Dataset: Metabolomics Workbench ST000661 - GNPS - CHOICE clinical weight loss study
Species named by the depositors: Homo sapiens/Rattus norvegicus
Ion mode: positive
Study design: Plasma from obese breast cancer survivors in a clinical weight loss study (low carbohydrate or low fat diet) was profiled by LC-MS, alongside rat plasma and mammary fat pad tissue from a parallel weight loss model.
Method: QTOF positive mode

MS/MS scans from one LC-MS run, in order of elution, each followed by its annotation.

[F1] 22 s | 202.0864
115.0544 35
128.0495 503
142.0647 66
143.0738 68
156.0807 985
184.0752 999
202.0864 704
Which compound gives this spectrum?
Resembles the [M+H]+ spectrum of 2-hydroxy-1-phenyl-5,6,7,8-tetrahydropyrrolizin-3-one (O=C1C(=O)N2CCCC2C1c1ccccc1, m/z 216.1019); the precursor differs by -CH2. So [M+H]+ of C12H11NO2. Probably one CH2 fewer (demethylated form or lower homolog); the site is not known. The formula is firmer than the structure.
Assigned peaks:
  115.0544 C9H7+
  128.0495 C9H6N+
  142.0647 C10H8N+
  156.0807 C11H10N+
  184.0752 C12H10NO+
  202.0864 precursor

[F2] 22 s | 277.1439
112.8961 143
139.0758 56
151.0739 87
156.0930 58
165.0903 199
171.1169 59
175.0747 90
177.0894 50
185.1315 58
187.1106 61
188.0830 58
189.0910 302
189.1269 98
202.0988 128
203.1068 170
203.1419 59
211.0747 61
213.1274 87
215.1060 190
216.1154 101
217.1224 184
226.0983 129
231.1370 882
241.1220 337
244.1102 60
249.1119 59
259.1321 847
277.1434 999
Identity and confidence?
The ion is C16H21O4+.
Assigned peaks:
  139.0758 C8H11O2+
  165.0903 C10H13O2+
  171.1169 C13H15+
  175.0747 C11H11O2+
  189.0910 C12H13O2+
  189.1269 C13H17O+
  202.0988 C13H14O2+•
  203.1068 C13H15O2+
  211.0747 C14H11O2+
  213.1274 C15H17O+
  215.1060 C14H15O2+
  216.1154 C14H16O2+•
  217.1224 C14H17O2+
  226.0983 C15H14O2+•
  231.1370 C15H19O2+
  241.1220 C16H17O2+
  249.1119 C14H17O4+
  259.1321 C16H19O3+
  277.1434 precursor

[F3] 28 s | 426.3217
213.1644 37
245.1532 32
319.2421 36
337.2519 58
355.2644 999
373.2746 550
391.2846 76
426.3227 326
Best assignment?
[M+NH4]+, C24H40O5, CC(CCC(=O)O)C1CCC2C3C(O)CC4CC(O)CCC4(C)C3CC(O)C12C, cholic acid [level 2].
Assigned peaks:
  213.1644 C16H21+
  337.2519 C24H33O+
  355.2644 C24H35O2+
  373.2746 C24H37O3+
  391.2846 C24H39O4+
  426.3227 precursor

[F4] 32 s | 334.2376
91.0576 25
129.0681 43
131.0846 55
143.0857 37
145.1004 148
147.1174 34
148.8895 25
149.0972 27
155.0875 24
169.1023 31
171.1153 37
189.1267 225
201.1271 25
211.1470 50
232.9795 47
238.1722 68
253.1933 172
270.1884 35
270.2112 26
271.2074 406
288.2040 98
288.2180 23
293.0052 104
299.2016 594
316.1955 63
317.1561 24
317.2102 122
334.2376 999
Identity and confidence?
Ion C20H32NO3+, likely [M+NH4]+ of C20H28O3; structure open.
Ranked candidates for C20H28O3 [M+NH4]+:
  CC(C)(O)c1ccc2c(c1)CCC1C(C)(C(=O)O)CCCC21C, p=0.11
  CC(C)c1ccc2c(c1)C(O)CC1C(C)(C(=O)O)CCCC21C, p=0.03
  none of these, p=0.86
Assigned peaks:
  143.0857 C11H11+
  145.1004 C11H13+
  147.1174 C11H15+
  169.1023 C13H13+
  189.1267 C13H17O+
  201.1271 C14H17O+
  238.1722 C18H22+•
  299.2016 C20H27O2+
  317.2102 C20H29O3+
  334.2376 precursor

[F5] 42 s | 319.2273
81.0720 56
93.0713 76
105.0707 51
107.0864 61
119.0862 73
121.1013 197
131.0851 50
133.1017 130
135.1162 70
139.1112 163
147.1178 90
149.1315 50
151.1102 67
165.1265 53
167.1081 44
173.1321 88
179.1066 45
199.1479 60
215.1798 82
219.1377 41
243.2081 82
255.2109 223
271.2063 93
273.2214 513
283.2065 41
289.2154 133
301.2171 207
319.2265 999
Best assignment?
The ion is C20H31O3+.
Assigned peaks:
  105.0707 C8H9+
  107.0864 C8H11+
  119.0862 C9H11+
  121.1013 C9H13+
  131.0851 C10H11+
  133.1017 C10H13+
  135.1162 C10H15+
  139.1112 C9H15O+
  147.1178 C11H15+
  173.1321 C13H17+
  179.1066 C11H15O2+
  199.1479 C15H19+
  215.1798 C16H23+
  219.1377 C14H19O2+
  255.2109 C19H27+
  271.2063 C19H27O+
  273.2214 C19H29O+
  283.2065 C20H27O+
  289.2154 C19H29O2+
  301.2171 C20H29O2+
  319.2265 precursor

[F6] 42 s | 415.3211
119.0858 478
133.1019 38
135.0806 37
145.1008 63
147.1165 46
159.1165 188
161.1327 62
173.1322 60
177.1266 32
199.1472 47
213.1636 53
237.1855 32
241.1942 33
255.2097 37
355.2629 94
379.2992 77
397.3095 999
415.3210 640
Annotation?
The ion is C27H43O3+. Class: Steroids and steroid derivatives.
Assigned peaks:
  119.0858 C9H11+
  145.1008 C11H13+
  147.1165 C11H15+
  159.1165 C12H15+
  161.1327 C12H17+
  173.1322 C13H17+
  213.1636 C16H21+
  355.2629 C24H35O2+
  379.2992 C27H39O+
  397.3095 C27H41O2+
  415.3210 precursor

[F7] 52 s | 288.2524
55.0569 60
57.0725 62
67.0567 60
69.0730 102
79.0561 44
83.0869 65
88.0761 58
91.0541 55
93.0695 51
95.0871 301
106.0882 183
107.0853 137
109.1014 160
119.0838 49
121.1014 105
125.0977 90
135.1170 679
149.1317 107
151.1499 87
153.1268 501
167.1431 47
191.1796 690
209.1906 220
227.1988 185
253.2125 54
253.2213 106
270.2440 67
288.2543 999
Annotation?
The ion is C16H34NO3+.
Assigned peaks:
  91.0541 C7H7+
  93.0695 C7H9+
  107.0853 C8H11+
  109.1014 C8H13+
  121.1014 C9H13+
  135.1170 C10H15+
  149.1317 C11H17+
  153.1268 C10H17O+
  191.1796 C14H23+
  209.1906 C14H25O+
  270.2440 C16H32NO2+
  288.2543 precursor

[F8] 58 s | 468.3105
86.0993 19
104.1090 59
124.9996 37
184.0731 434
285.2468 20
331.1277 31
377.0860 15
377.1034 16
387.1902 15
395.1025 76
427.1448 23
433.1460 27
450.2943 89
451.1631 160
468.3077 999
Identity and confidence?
The ion is C22H47NO7P+.
Assigned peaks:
  124.9996 C2H6O4P+
  184.0731 C5H15NO4P+
  468.3077 precursor

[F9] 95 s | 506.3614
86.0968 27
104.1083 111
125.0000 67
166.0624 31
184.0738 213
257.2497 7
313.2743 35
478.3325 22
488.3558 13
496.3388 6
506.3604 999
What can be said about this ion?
Lipid LPC O-18:2 (C26H52NO6P, [M+H]+); chains and positions are not fixed.
Assigned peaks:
  86.0968 C5H12N+
  125.0000 C2H6O4P+
  166.0624 C5H13NO3P+
  184.0738 C5H15NO4P+
  313.2743 C19H37O3+
  506.3604 precursor

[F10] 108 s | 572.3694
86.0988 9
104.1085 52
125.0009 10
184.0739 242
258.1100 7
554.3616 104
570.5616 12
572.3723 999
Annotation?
Fragments are those of a lysophosphatidylcholine. Mass fits LPC 22:4, C30H54NO7P, as [M+H]+.
Assigned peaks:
  125.0009 C2H6O4P+
  184.0739 C5H15NO4P+
  554.3616 C30H53NO6P+
  572.3723 precursor

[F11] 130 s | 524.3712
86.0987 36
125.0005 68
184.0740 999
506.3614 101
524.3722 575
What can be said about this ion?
The ion is C26H55NO7P+.
Assigned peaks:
  125.0005 C2H6O4P+
  184.0740 C5H15NO4P+
  506.3614 C26H53NO6P+
  524.3722 precursor

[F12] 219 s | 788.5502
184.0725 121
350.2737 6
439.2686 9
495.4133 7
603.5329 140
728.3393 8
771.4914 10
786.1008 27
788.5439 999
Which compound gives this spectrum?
Ion C42H79NO10P+, likely [M+H]+ of C42H78NO10P; structure open.
Assigned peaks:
  184.0725 C5H15NO4P+
  439.2686 C24H39O7+
  603.5329 C39H71O4+
  788.5439 precursor

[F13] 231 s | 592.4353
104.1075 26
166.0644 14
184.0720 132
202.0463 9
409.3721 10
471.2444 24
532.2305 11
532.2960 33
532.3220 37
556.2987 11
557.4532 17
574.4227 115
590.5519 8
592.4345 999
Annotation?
LPC 23:1, C31H62NO7P, [M+H]+; lysophosphatidylcholine by its class-specific fragments. Double-bond position and branching are not determined.
Assigned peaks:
  104.1075 C5H14NO+
  166.0644 C12H8N+
  574.4227 C31H61NO6P+
  592.4345 precursor

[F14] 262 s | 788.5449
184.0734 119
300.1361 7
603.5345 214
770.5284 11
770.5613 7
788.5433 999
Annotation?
[M+H]+ of PS 36:2, C42H78NO10P (rule-based lipid annotation). Sum composition; the individual chains are not resolved.
Assigned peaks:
  603.5345 C39H71O4+
  788.5433 precursor

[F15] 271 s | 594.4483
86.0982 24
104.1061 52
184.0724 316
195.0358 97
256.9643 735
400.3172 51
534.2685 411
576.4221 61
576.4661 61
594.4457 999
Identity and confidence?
Level 3: LPC 23:0 | C31H64NO7P | [M+H]+. Branching and the place of the chain on the backbone are not determined.
Assigned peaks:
  104.1061 C5H14NO+
  184.0724 C9H12O4+•
  594.4457 precursor

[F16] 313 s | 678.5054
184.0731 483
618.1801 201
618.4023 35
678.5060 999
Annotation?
Lipid: PC 28:0 (C36H72NO8P, [M+H]+).
Assigned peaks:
  184.0731 C5H15NO4P+
  678.5060 precursor

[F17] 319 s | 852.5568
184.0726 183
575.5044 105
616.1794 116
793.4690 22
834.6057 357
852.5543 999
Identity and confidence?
phosphatidylcholine; PC 42:11; C50H78NO8P; [M+H]+.
Assigned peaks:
  184.0726 C5H15NO4P+
  575.5044 C37H67O4+
  852.5543 precursor

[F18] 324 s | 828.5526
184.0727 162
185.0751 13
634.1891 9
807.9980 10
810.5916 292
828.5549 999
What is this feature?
[M+H]+ of PC 40:9, C48H78NO8P (rule-based lipid annotation).
Assigned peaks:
  184.0727 C5H15NO4P+
  828.5549 precursor

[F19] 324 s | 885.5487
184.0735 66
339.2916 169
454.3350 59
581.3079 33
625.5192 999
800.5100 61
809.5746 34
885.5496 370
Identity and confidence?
Ion C47H82O13P+, likely [M+H]+ of C47H81O13P; structure open. Class: Glycerophospholipids.

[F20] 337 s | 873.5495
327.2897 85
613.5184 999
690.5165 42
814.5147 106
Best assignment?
Lipid PI 37:4 (C46H81O13P, [M+H]+); chains and positions are not fixed.
Assigned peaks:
  327.2897 C20H39O3+
  613.5184 C40H69O4+

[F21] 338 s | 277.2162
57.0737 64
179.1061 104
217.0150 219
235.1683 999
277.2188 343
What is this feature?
Ion C18H29O2+, likely [M+H]+ of C18H28O2; structure open.
Assigned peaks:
  179.1061 C11H15O2+
  235.1683 C15H23O2+
  277.2188 precursor

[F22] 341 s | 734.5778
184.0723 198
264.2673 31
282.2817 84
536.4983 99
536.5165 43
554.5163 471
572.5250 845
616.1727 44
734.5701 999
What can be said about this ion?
Best formula C40H79NO10 as [M+H]+; not identified further.
Assigned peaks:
  184.0723 C9H12O4+•
  536.4983 C38H64O+•
  554.5163 C34H68NO4+
  572.5250 C34H70NO5+
  734.5701 precursor
